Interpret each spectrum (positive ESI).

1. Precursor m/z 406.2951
370.2743;100[C24H36NO2+ (2 H2O lost)] 352.2642;60[C24H34NO+ (3 H2O lost)] 147.1167;28[C11H15+] 334.2536;27[C24H32N+ (H8O4 lost)] 353.2558;22 371.2771;22 133.1002;21[C10H13+] 388.2819;21 145.0997;18 228.1748;18[C16H22N+]
Result: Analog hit: 3-Dehydrocholic acid | CC(CCC(=O)O)C1CCC2C3C(O)CC4CC(=O)CCC4(C)C3CC(O)C12C | [M+H]+ | delta -0.9840 | +HN -O. (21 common, 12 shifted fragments) Formula C24H39NO4, [M+H]+. The link is tentative. Eluted at 351 s.

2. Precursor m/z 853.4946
187.0598;100[C8H11O5+] 437.1929;74 127.0386;68[C6H7O3+] 247.0806;59[C10H15O7+] 109.0282;32[C6H5O2+] 169.0490;24[C8H9O4+] 438.1970;21 457.3680;19[C30H49O3+] 229.0705;18[C10H13O6+] 439.3569;16[C30H47O2+]
Result: Likely formula C45H72O15 ([M+H]+, ion C45H73O15+). Eluted at 356 s.

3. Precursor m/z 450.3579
450.3581;100[C27H48NO4+ (precursor)] 85.0278;28[C4H5O2+] 397.3087;24[C27H41O2+ (2 H2O + NH3 lost)] 137.1310;20 109.1014;20[C8H13+] 95.0848;20[C7H11+] 144.1014;17[C7H14NO2+] 81.0705;14[C6H9+] 69.0695;12[C5H9+] 123.1169;9[C9H15+]
Result: Composition C27H48NO4+; not identified further. Likely class: Prenol lipids. Eluted at 401 s.

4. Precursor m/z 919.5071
169.0498;100[C8H9O4+] 439.3613;36 109.0279;33[C6H5O2+] 331.1004;31 421.3474;27[C30H45O+] 440.3583;13 139.0424;11 271.0813;11[C12H15O7+] 170.0509;9 127.0365;9
Result: Composition C49H75O16+; not identified further. Eluted at 406 s.

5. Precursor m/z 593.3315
301.1548;100[C17H21N2O3+] 180.1024;46[C10H14NO2+] 302.1581;21 303.1697;14[C17H23N2O3+] 466.2357;4[C31H32NO3+] 467.2392;3 181.0996;3
Result: Likely formula C33H44N4O6 ([M+H]+, ion C33H45N4O6+). Likely class: Tetrapyrroles and derivatives. Eluted at 413 s.
Ranked candidates for C33H44N4O6 [M+H]+: Urobilinogen, CCC1=C(C)C(Cc2[nH]c(Cc3[nH]c(CC4NC(=O)C(C)=C4CC)c(C)c3CCC(=O)O)c(CCC(=O)O)c2C)NC1=O: 45%; not listed: 55%

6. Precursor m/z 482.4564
298.3474;100[C20H44N+] 138.1269;83[C9H16N+] 166.1227;61[C10H16NO+] 184.1333;39[C10H18NO2+] 464.4447;27[C30H58NO2+ (H2O lost)] 299.3513;22 436.4474;21 296.3288;17 167.1266;14 465.4485;10
Result: Likely formula C30H59NO3 ([M+H]+, ion C30H60NO3+). Likely class: Fatty Acyls. Eluted at 587 s.
Ranked candidates for C30H59NO3 [M+H]+: CCCCCCCCCCCCCCCCCCCCNC(=O)CCCCCCCCC(=O)O (in silico): 18%; not listed: 82%

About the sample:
Species: Acinonyx jubatus
MS platform: maXis
Method: C18 UHPLC, maXis Q-TOF, positive mode
Treatment: diet transition phase 2
Material: feces
Extract: 50% methanol
Study: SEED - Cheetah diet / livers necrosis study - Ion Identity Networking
Keywords: cheetah, liver, diet, food, fecal
Accession: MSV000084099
